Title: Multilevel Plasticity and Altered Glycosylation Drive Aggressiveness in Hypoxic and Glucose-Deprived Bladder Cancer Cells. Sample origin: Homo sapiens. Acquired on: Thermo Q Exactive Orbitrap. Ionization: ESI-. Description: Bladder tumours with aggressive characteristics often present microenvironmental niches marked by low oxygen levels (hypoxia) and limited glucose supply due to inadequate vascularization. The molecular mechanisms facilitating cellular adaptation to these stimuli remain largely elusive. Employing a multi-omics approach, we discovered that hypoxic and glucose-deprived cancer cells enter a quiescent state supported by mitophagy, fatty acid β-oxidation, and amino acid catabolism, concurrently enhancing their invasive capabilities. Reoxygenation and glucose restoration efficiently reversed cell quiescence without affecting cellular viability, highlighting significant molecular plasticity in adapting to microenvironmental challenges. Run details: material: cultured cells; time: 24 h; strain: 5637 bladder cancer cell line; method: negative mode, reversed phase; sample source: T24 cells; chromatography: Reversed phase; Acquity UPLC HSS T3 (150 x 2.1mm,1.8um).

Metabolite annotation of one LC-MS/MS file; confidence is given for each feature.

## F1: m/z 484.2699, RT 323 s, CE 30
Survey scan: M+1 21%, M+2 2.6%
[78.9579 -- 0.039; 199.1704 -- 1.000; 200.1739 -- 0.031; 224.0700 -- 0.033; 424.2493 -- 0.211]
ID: Level 3: LPC 12:0 | C20H42NO7P | [M+HCOO]-. The spectrum gives chain length, not branching or attachment site.
Peak assignments: 199.1704 C12H23O2- | 424.2493 C19H39NO7P- (C2H4O2 lost)

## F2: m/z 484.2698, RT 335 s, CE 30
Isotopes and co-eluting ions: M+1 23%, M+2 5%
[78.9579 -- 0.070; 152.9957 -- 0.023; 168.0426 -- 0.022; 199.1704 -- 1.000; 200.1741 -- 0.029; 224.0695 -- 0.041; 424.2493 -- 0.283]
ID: Fragments are those of a lysophosphatidylcholine. Mass fits LPC 12:0, C20H42NO7P, as [M+HCOO]-.
Peak assignments: 199.1704 C12H23O2- | 224.0695 C7H15NO5P- | 424.2493 C19H39NO7P- (C2H4O2 lost)

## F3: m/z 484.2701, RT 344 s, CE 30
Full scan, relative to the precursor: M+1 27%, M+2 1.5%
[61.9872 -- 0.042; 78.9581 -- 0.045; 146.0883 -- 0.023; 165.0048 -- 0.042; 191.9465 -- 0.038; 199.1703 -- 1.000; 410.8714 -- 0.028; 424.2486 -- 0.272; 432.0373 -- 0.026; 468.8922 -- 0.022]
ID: [M+HCOO]- of LPC 12:0, C20H42NO7P (rule-based lipid annotation).
Peak assignments: 199.1703 C12H23O2- | 424.2486 C19H39NO7P- (C2H4O2 lost)

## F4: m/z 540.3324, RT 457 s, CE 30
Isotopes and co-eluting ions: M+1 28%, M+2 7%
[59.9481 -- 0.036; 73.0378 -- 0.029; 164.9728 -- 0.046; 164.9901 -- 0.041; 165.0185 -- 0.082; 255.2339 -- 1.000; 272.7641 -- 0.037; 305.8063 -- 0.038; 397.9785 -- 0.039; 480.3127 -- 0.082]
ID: LPC 16:0, C24H50NO7P, [M+HCOO]-; lysophosphatidylcholine by its class-specific fragments. Branching and the place of the chain on the backbone are not determined.
Peak assignments: 255.2339 C16H31O2- | 480.3127 C23H47NO7P- (C2H4O2 lost)

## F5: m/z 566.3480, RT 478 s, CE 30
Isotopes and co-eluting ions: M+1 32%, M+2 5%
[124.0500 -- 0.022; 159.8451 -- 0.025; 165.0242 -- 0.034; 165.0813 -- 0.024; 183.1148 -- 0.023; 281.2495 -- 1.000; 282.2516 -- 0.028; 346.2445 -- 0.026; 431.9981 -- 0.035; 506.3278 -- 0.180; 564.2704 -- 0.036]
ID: Level 3: LPC 18:1 | C26H52NO7P | [M+HCOO]-. The chain is known only by its carbons and double bonds.
Peak assignments: 281.2495 C18H33O2- | 506.3278 C25H49NO7P- (C2H4O2 lost)
